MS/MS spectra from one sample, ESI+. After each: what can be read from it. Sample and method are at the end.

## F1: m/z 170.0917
96.0681 (100.0) 95.0605 (77.9)(C5H7N2+ (*Cc1cncn1C)) 125.0706 (30.7)(C6H9N2O+) 97.0750 (20.6)(C5H9N2+ (*Cc1cncn1C)) 109.0754 (15.8)(C6H9N2+) 81.0454 (6.1)(C4H5N2+ (*c1cncn1C)) 153.0658 (5.4)(C7H9N2O2+) 170.0926 (5.1)(C7H12N3O2+ (precursor)) 124.0868 (4.4) 68.0503 (4.1)(C4H6N+)
Call: 3-methylhistidine, C7H11N3O2, [M+H]+, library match (level 2). SMILES C(N)(Cc1cncn1C)C(=O)O. Class: Carboxylic acids and derivatives. Eluted at 0.2 min.

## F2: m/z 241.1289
109.0757 (100.0)(C6H9N2+) 170.0918 (47.2)(C7H12N3O2+ (*NC(Cc1cncn1C)C(=O)O)) 153.0653 (44.7)(C7H9N2O2+ (*C(Cc1cncn1C)C(=O)O)) 126.1018 (39.7)(C6H12N3+) 96.0686 (33.0) 241.1301 (17.1)(C10H17N4O3+ (precursor)) 95.0606 (11.6)(C5H7N2+ (*Cc1cncn1C)) 124.0861 (9.7)(C6H10N3+) 97.0756 (9.4)(C5H9N2+ (*Cc1cncn1C)) 118.0857 (7.3)
Call: Anserine, C10H16N4O3, [M+H]+, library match (level 2). SMILES OC(=O)C(Cc1cncn1C)NC(=O)CCN. Belongs to Organic acids and derivatives / Peptidomimetics. Eluted at 0.2 min.

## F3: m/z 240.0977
194.0913 (100.0)(C9H12N3O2+) 176.0806 (86.6)(C9H10N3O+) 148.0860 (50.0)(C8H10N3+) 150.1008 (30.5)(C8H12N3+) 135.0541 (28.3)(C7H7N2O+) 163.0727 (15.4) 240.0967 (14.8)(C10H14N3O4+ (precursor)) 107.0599 (9.7)(C6H7N2+) 195.0944 (9.0) 149.0919 (7.2)
Call: Likely formula C10H13N3O4 ([M+H]+, ion C10H14N3O4+). Likely class: Carboxylic acids and derivatives. Eluted at 0.5 min.

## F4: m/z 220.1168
124.0750 (100.0)(C7H10NO+) 98.0239 (39.0)(C4H4NO2+) 142.0869 (30.6)(C7H12NO2+) 130.0641 (28.1) 95.0487 (28.1)(C6H7O+) 90.0545 (27.0)(C3H8NO2+) 202.1037 (19.2) 184.0967 (16.0)(C9H14NO3+) 96.0811 (15.0)(C6H10N+) 132.0441 (14.2)
Call: Formula C9H17NO5, ion [M+H]+. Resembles pantothenic acid (CC(C)(CO)C(O)C(=O)NCCC(=O)O) but not peak for peak; possibly an isomer. Compound class: Organic oxygen compounds > Organooxygen compounds. Eluted at 0.6 min.

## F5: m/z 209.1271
121.0643 (100.0)(C8H9O+) 209.1276 (63.2)(C11H17N2O2+ (precursor)) 149.1061 (45.1)(C9H13N2+) 150.1136 (28.1) 122.0662 (11.5) 103.0542 (9.6)(C8H7+) 109.0763 (7.9)(C6H9N2+) 91.0542 (4.4)(C7H7+) 163.1197 (3.2) 151.1192 (3.0)
Call: Composition C11H17N2O2+; not identified further. Eluted at 0.6 min.

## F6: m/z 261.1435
84.0446 (100.0)(C4H6NO+) 86.0960 (60.0)(C5H12N+) 132.1008 (47.4)(C6H14NO2+) 102.0540 (31.6)(C4H8NO2+) 197.1279 (26.0)(C10H17N2O2+) 133.1038 (7.0) 243.1356 (6.4) 120.0782 (6.1) 129.1013 (6.0)(C6H13N2O+) 152.1070 (5.4)(C9H14NO+)
Call: Likely formula C11H20N2O5 ([M+H]+, ion C11H21N2O5+). Likely class: Carboxylic acids and derivatives. Eluted at 0.7 min.
Ranked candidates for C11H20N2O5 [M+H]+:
0.50 Glu-Leu, CC(C)CC(NC(=O)C(N)CCC(=O)O)C(=O)O
0.04 glutamylisoleucine, CCC(C)C(NC(=O)C(N)CCC(=O)O)C(=O)O
0.46 other

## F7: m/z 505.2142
231.0971 (100.0)(C9H15N2O5+) 259.0915 (47.2)(C10H15N2O6+) 213.0859 (35.3)(C9H13N2O4+) 247.1281 (32.6)(C10H19N2O5+) 102.0541 (31.8)(C4H8NO2+) 195.0762 (23.6)(C9H11N2O3+) 167.0805 (23.0)(C8H11N2O2+) 241.0808 (22.6)(C10H13N2O5+) 86.0970 (19.0)(C5H12N+) 197.1282 (18.7)(C10H17N2O2+)
Call: Likely formula C20H32N4O11 ([M+H]+, ion C20H33N4O11+). Likely class: Polypeptides. Eluted at 0.7 min.
Ranked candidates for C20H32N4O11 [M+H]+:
0.14 CC(C)CC(NC(=O)C(CCC(=O)O)NC(=O)C(N)CCC(=O)O)C(=O)NC(CC(=O)O)C(=O)O (in silico)
0.06 CCC(C)C(NC(=O)C(CCC(=O)O)NC(=O)C(N)CCC(=O)O)C(=O)NC(CC(=O)O)C(=O)O (in silico)
0.80 other

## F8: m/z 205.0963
118.0645 (100.0)(C8H8N+ (*c1c[nH]c2ccccc12)) 146.0591 (93.2)(C9H8NO+) 143.0717 (54.2) 144.0794 (47.2)(C10H10N+) 132.0801 (30.9)(C9H10N+ (*Cc1c[nH]c2ccccc12)) 142.0642 (26.3)(C10H8N+) 130.0643 (21.0)(C9H8N+ indolylmethyl (quinolinium)) 115.0536 (20.7)(C9H7+) 170.0589 (18.5)(C11H8NO+) 117.0579 (15.5)
Call: Tryptophan, C11H12N2O2, [M+H]+, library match (level 2). SMILES NC(Cc1c[nH]c2ccccc12)C(=O)O. Eluted at 0.9 min.

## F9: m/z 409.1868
188.0696 (100.0)(C11H10NO2+) 146.0594 (27.5)(C9H8NO+) 205.0960 (18.5)(C11H13N2O2+) 189.0734 (12.5) 144.0795 (5.6)(C10H10N+) 159.0899 (4.6)(C10H11N2+) 147.0619 (3.3) 132.0807 (3.1)
Call: Composition C22H25N4O4+; not identified further. Likely class: Indoles and derivatives. Eluted at 0.9 min.
Ranked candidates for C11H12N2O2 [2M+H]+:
0.30 Tryptophan, NC(Cc1c[nH]c2ccccc12)C(=O)O
0.70 other

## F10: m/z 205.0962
118.0644 (100.0)(C8H8N+ (*c1c[nH]c2ccccc12)) 146.0590 (85.4)(C9H8NO+) 143.0717 (52.7) 144.0794 (42.8)(C10H10N+) 132.0799 (30.9)(C9H10N+ (*Cc1c[nH]c2ccccc12)) 142.0641 (25.1)(C10H8N+) 115.0535 (21.2)(C9H7+) 130.0643 (20.6)(C9H8N+ indolylmethyl (quinolinium)) 170.0589 (16.9)(C11H8NO+) 117.0577 (15.7)
Call: C11H12N2O2, seen as [M+H]+. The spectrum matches Tryptophan, NC(Cc1c[nH]c2ccccc12)C(=O)O (MSI level 2). Eluted at 0.9 min.

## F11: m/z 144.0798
144.0807 (100.0)(C10H10N+ (precursor)) 115.0539 (63.3)(C9H7+) 117.0570 (41.6) 142.0635 (26.6) 91.0545 (23.4)(C7H7+) 116.0566 (17.0) 128.0548 (6.9) 118.0571 (6.7) 127.0529 (6.5)(C10H7+) 90.0475 (5.3)
Call: Composition C10H10N+; not identified further. Likely class: Indoles and derivatives. Eluted at 1.3 min.

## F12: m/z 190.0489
162.0540 (100.0)(C9H8NO2+) 144.0435 (30.7)(C9H6NO+) 116.0487 (22.6)(C8H6N+) 89.0393 (9.1)(C7H5+) 163.0582 (8.8)
Call: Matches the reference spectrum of Kynurenic acid. Formula C10H7NO3, ion [M+H]+, structure O=C(O)c1cc(=O)c2ccccc2[nH]1. The spectrum does not separate it from 1-oxo-1,2-dihydroisoquinoline-3-carboxylic acid (O=C(O)c1cc2ccccc2c(=O)[nH]1). Compound class: Quinolines and derivatives. Eluted at 1.3 min.

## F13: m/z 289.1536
121.0633 (100.0)(C8H9O+) 289.1543 (46.0)(C16H21N2O3+ (precursor)) 151.0853 (37.5)(C8H11N2O+) 109.0755 (15.0)(C6H9N2+) 229.1313 (15.0)(C14H17N2O+) 169.0955 (14.8)(C8H13N2O2+) 271.1434 (13.1)(C16H19N2O2+) 103.0547 (6.8)(C8H7+) 91.0539 (6.3)(C7H7+) 93.0705 (4.9)(C7H9+)
Call: C16H21N2O3+ fits the precursor and fragments; [M+H]+ of C16H20N2O3. Structure not assigned. Eluted at 2.9 min.

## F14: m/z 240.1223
152.0691 (100.0)(C8H10NO2+) 194.1168 (30.2)(C11H16NO2+) 106.0636 (29.9)(C7H8N+) 134.0596 (23.7)(C8H8NO+) 120.0428 (21.1)(C7H6NO+) 138.0547 (18.4)(C7H8NO2+) 148.1108 (13.8)(C10H14N+) 166.1199 (13.1) 240.1213 (12.6)(C12H18NO4+ (precursor)) 176.1060 (10.6)(C11H14NO+)
Call: Likely formula C12H17NO4 ([M+H]+, ion C12H18NO4+). Eluted at 3.0 min.
Ranked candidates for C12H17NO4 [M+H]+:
0.15 CC1=C(C(=O)O)C(C(C)C)C(C(=O)O)=C(C)N1
0.10 CCCC1C(C(=O)O)=C(C)NC(C)=C1C(=O)O
0.75 other

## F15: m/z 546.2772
344.1448 (100.0)(C14H22N3O7+) 201.1223 (62.6)(C9H17N2O3+) 229.1162 (39.0)(C10H17N2O4+) 86.0965 (35.3)(C5H12N+) 245.0762 (25.5)(C9H13N2O6+) 345.1472 (17.4) 217.0797 (14.2) 203.1372 (12.6)(C9H19N2O3+) 429.2343 (11.8)(C19H33N4O7+) 129.1017 (11.2)(C6H13N2O+)
Call: Likely formula C23H39N5O10 ([M+H]+, ion C23H40N5O10+). Likely class: Polypeptides. Eluted at 3.1 min.

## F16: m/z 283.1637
223.1425 (100.0)(C12H19N2O2+) 265.1552 (34.0)(C14H21N2O3+) 283.1631 (28.6)(C14H23N2O4+ (precursor)) 151.0853 (19.0)(C8H11N2O+) 109.0757 (10.0)(C6H9N2+) 167.0813 (7.7)(C8H11N2O2+) 177.1359 (7.3) 224.1489 (6.8) 266.1553 (5.5) 237.1615 (5.4)
Call: Ion formula probably C14H23N2O4+. Eluted at 3.2 min.

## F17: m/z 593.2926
120.0797 (100.0)(C8H10N+) 201.0869 (42.6) 143.1166 (36.5)(C7H15N2O+) 187.0701 (36.1)(C7H11N2O4+) 205.0957 (35.9)(C11H13N2O2+) 334.1411 (33.1) 171.1108 (32.8) 423.1880 (23.7) 159.0746 (17.9) 258.1075 (13.4)(C10H16N3O5+)
Call: Likely formula C27H40N6O9 ([M+H]+, ion C27H41N6O9+). Eluted at 3.4 min.

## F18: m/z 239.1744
109.0756 (100.0)(C6H9N2+) 239.1741 (91.7)(C13H23N2O2+ (precursor)) 151.0859 (81.2)(C8H11N2O+) 179.1533 (43.6)(C11H19N2+) 120.0805 (25.3)(C8H10N+) 169.0951 (17.0)(C8H13N2O2+) 221.1631 (17.0)(C13H21N2O+) 123.0908 (8.0)(C7H11N2+) 110.0784 (5.9) 180.1585 (4.6)
Call: Likely formula C13H22N2O2 ([M+H]+, ion C13H23N2O2+). Eluted at 3.6 min.
Ranked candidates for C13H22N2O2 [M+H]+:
0.06 3-(3,5-dimethyl-1-pentylpyrazol-4-yl)propanoic acid, CCCCCn1nc(C)c(CCC(=O)O)c1C
0.05 Cc1nn(CCC(C)C)c(C)c1CCC(=O)O
0.89 other

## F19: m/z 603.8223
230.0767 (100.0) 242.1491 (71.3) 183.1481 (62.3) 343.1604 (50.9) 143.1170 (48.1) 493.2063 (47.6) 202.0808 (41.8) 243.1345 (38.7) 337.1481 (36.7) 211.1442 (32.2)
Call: No confident match or formula. Eluted at 3.6 min.

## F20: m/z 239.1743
179.1534 (100.0)(C11H19N2+) 221.1638 (24.7)(C13H21N2O+) 239.1752 (24.6)(C13H23N2O2+ (precursor)) 123.0905 (20.7)(C7H11N2+) 109.0751 (19.2)(C6H9N2+) 151.0837 (9.4) 180.1568 (7.6) 222.1664 (4.3) 152.0909 (4.1)
Call: Likely formula C13H22N2O2 ([M+H]+, ion C13H23N2O2+). Eluted at 3.7 min.

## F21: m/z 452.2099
285.1840 (100.0)(C19H25O2+) 267.1727 (43.6)(C19H23O+) 215.1059 (36.4)(C14H15O2+) 317.1582 (26.6)(C19H25O2S+) 286.1859 (20.8) 243.1384 (20.7) 225.1274 (19.7)(C16H17O+) 122.0259 (13.3)(C3H8NO2S+) 268.1773 (12.6) 275.1085 (11.7)(C16H19O2S+)
Call: Likely formula C23H33NO6S ([M+H]+, ion C23H34NO6S+). Eluted at 4.8 min.

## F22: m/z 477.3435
477.3435 (100.0)(C26H45N4O4+ (precursor)) 241.1286 (86.4)(C10H17N4O3+) 170.0921 (49.5)(C7H12N3O2+) 224.1030 (20.2)(C10H14N3O3+) 197.1401 (17.9) 109.0760 (12.7)(C6H9N2+) 242.1327 (11.8) 153.0640 (10.6)(C7H9N2O2+) 126.1023 (10.4)(C6H12N3+) 171.0953 (8.6)
Call: Likely formula C26H44N4O4 ([M+H]+, ion C26H45N4O4+). Eluted at 6.3 min.
Ranked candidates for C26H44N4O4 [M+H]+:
0.22 CCCCCCC=CCCCCCCCC(=O)NCCC(=O)NC(Cc1cncn1C)C(=O)O (in silico)
0.78 other

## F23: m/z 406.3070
406.3061 (100.0)(C23H40N3O3+ (precursor)) 109.0755 (35.9)(C6H9N2+) 362.3167 (29.1)(C22H40N3O+) 170.0924 (24.7)(C7H12N3O2+) 126.1020 (20.1)(C6H12N3+) 153.0640 (16.0)(C7H9N2O2+) 360.3019 (5.9)(C22H38N3O+) 363.3155 (5.8) 84.0807 (4.4)(C5H10N+) 135.0539 (3.7)(C7H7N2O+)
Call: Likely formula C23H39N3O3 ([M+H]+, ion C23H40N3O3+). Likely class: Carboxylic acids and derivatives. Eluted at 6.4 min.

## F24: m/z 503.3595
503.3595 (100.0)(C28H47N4O4+ (precursor)) 241.1287 (82.7)(C10H17N4O3+) 170.0915 (48.9)(C7H12N3O2+) 197.1387 (19.6)(C9H17N4O+) 224.1022 (14.4)(C10H14N3O3+) 242.1319 (10.4) 153.0657 (9.8)(C7H9N2O2+) 109.0756 (9.8)(C6H9N2+) 126.1019 (9.1)(C6H12N3+) 180.1128 (6.7)(C9H14N3O+)
Call: Likely formula C28H46N4O4 ([M+H]+, ion C28H47N4O4+). Eluted at 6.5 min.
Ranked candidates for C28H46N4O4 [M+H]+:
0.22 CCCCCC=CCC=CCCCCCCCC(=O)NCCC(=O)NC(Cc1cncn1C)C(=O)O (in silico)
0.78 other

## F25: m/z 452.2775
311.2577 (100.0)(C19H35O3+) 312.2625 (17.1) 280.2642 (16.3)(C18H34NO+) 184.0727 (9.1)(C5H15NO4P+) 155.0097 (6.5)(C3H8O5P+) 313.2661 (5.8) 104.1077 (5.5)(C5H14NO+) 281.2710 (5.4) 121.1010 (4.2)(C9H13+) 173.0211 (4.0)
Call: Composition C21H43NO7P+; not identified further. Eluted at 6.6 min.

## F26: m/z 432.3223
432.3222 (100.0)(C25H42N3O3+ (precursor)) 109.0754 (31.4)(C6H9N2+) 388.3322 (30.3)(C24H42N3O+) 153.0645 (27.8)(C7H9N2O2+) 170.0918 (24.0)(C7H12N3O2+) 126.1024 (22.6)(C6H12N3+) 389.3336 (9.1) 386.3171 (6.2)(C24H40N3O+) 124.0857 (5.2)(C6H10N3+) 96.0682 (4.8)
Call: Likely formula C25H41N3O3 ([M+H]+, ion C25H42N3O3+). Likely class: Carboxylic acids and derivatives. Eluted at 6.6 min.

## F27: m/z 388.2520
126.0214 (100.0)(C2H8NO3S+) 109.1011 (14.3)(C8H13+) 95.0858 (13.1)(C7H11+) 263.2364 (8.7)(C18H31O+) 108.0110 (7.9)(C2H6NO2S+) 81.0704 (7.1)(C6H9+) 123.1158 (5.7)(C9H15+) 121.1011 (5.2)(C9H13+) 128.0178 (4.5) 245.2239 (4.3)(C18H29+)
Call: Lipid FA 18:2 amide of taurine (C20H37NO4S, [M+H]+), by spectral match. (N-acyl amide). Eluted at 6.8 min.

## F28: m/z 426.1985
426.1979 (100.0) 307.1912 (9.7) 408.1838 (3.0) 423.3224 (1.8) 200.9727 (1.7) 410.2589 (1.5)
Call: Unknown. Eluted at 6.8 min.

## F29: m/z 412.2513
130.0852 (100.0)(C6H12NO2+) 126.0202 (65.0)(C2H8NO3S+) 84.0814 (59.7)(C5H10N+) 129.1015 (56.6) 147.1149 (44.2)(C11H15+) 287.2355 (30.0)(C20H31O+) 203.1762 (26.5) 135.1161 (23.6)(C10H15+) 131.0858 (23.5) 269.2238 (23.3)(C20H29+)
Call: Likely formula C22H37NO4S ([M+H]+, ion C22H38NO4S+). Eluted at 6.9 min.

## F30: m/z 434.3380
434.3377 (100.0)(C25H44N3O3+ (precursor)) 390.3482 (36.3)(C24H44N3O+) 170.0920 (26.1)(C7H12N3O2+) 109.0758 (21.7)(C6H9N2+) 126.1030 (14.9)(C6H12N3+) 153.0654 (13.5)(C7H9N2O2+) 391.3484 (10.7) 388.3294 (7.1)(C24H42N3O+) 96.0681 (4.4) 389.3378 (3.4)
Call: Likely formula C25H43N3O3 ([M+H]+, ion C25H44N3O3+). Likely class: Carboxylic acids and derivatives. Eluted at 7.0 min.

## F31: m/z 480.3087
339.2887 (100.0)(C21H39O3+) 340.2922 (24.2) 308.2957 (11.9)(C20H38NO+) 421.2090 (8.0) 155.0112 (5.1) 95.0854 (4.8)(C7H11+) 167.9777 (3.7) 265.2528 (3.6) 439.2898 (3.3) 309.2950 (3.3)
Call: Lipid: LPE 18:1 (C23H46NO7P, [M+H]+). Double-bond position and branching are not determined. Eluted at 7.1 min.

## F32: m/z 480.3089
339.2903 (100.0)(C21H39O3+) 421.2076 (36.3) 340.2917 (20.0) 308.2973 (14.6) 184.0728 (10.8)(C5H15NO4P+) 167.9800 (9.7) 181.0269 (6.5) 125.0010 (5.3) 422.2114 (4.9) 265.2534 (4.3)(C18H33O+)
Call: Composition C23H47NO7P+; not identified further. Likely class: Glycerophospholipids. Eluted at 7.1 min.

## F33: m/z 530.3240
389.3038 (100.0)(C25H41O3+) 390.3087 (27.4) 475.2789 (10.3)(C24H44O7P+) 93.0724 (6.2) 91.0543 (5.6)(C7H7+) 81.0691 (5.3)(C6H9+) 109.0996 (5.2)(C8H13+) 391.3137 (5.1) 95.0869 (4.8) 147.1178 (4.7)
Call: lysophosphatidylethanolamine; LPE 22:4; C27H48NO7P; [M+H]+. Double-bond position and branching are not determined. Eluted at 7.2 min.

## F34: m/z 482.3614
184.0727 (100.0)(C5H15NO4P+) 104.1066 (90.0)(C5H14NO+) 482.3613 (88.9)(C24H53NO6P+ (precursor)) 124.9992 (37.6)(C2H6O4P+) 480.3463 (18.5) 86.0971 (11.6)(C5H12N+) 240.0989 (5.9) 185.0768 (5.4) 105.1088 (5.4) 166.0629 (4.5)(C5H13NO3P+)
Call: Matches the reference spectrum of LPC O-16:0: C24H52NO6P, ion [M+H]+. Class: ether lysophosphatidylcholine. Eluted at 7.2 min.

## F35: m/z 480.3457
480.3455 (100.0)(C24H51NO6P+ (precursor)) 184.0726 (58.5)(C5H15NO4P+) 104.1066 (29.2)(C5H14NO+) 124.9989 (25.7)(C2H6O4P+) 181.0248 (25.4)(C5H10O5P+) 240.0988 (23.2)(C8H19NO5P+) 86.0969 (8.7)(C5H12N+) 166.0628 (4.5)(C5H13NO3P+) 241.0990 (3.4) 185.0760 (2.7)
Call: Composition C24H51NO6P+; not identified further. Likely class: Glycerophospholipids. Eluted at 7.3 min.

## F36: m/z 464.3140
292.2994 (100.0)(C20H38N+) 310.3098 (28.2)(C20H40NO+) 293.3023 (21.6) 464.3117 (10.9)(C23H47NO6P+ (precursor)) 390.2781 (10.6)(C20H41NO4P+) 311.3161 (6.9) 446.3063 (6.5) 155.0100 (5.5)(C3H8O5P+)
Call: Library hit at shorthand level: LPE O-18:2 | C23H46NO6P | [M+H]+. Double-bond position and branching are not determined. Compound class: ether lysophosphatidylethanolamine. Eluted at 7.3 min.

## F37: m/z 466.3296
294.3147 (100.0)(C20H40N+) 295.3181 (18.1) 312.3223 (17.4)(C20H42NO+) 392.2926 (11.1)(C20H43NO4P+) 466.3335 (6.5) 313.3275 (6.4) 218.1547 (4.7)(C14H20NO+)
Call: Likely formula C23H48NO6P ([M+H]+, ion C23H49NO6P+). Likely class: Glycerophospholipids. Eluted at 7.7 min.
Ranked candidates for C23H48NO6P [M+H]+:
0.09 CCCCCCCCC=CCCCCCCCCNCCOP(=O)(O)OCC(O)CO (in silico)
0.91 other

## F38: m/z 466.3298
294.3148 (100.0)(C20H40N+) 295.3180 (22.4) 312.3279 (19.2) 466.3295 (9.7)(C23H49NO6P+ (precursor)) 392.2916 (6.1)(C20H43NO4P+) 448.3202 (5.1)(C23H47NO5P+) 155.0099 (4.8)(C3H8O5P+) 313.3264 (3.7)
Call: Likely formula C23H48NO6P ([M+H]+, ion C23H49NO6P+). Likely class: Glycerophospholipids. Eluted at 7.8 min.
Ranked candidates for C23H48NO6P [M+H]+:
0.09 CCCCCCCCC=CCCCCCCCCNCCOP(=O)(O)OCC(O)CO (in silico)
0.91 other

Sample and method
Source given for the study: food metagenome
Acquired on: maXis
Preparation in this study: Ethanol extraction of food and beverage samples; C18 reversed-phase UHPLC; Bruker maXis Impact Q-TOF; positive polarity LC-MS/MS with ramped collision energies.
Run details: method: C18 RP-UHPLC, Bruker maXis Impact Q-TOF, positive mode LC-MS/MS; material: food and beverage; extract: ethanol
Study: Global Foodomics dataset 3500
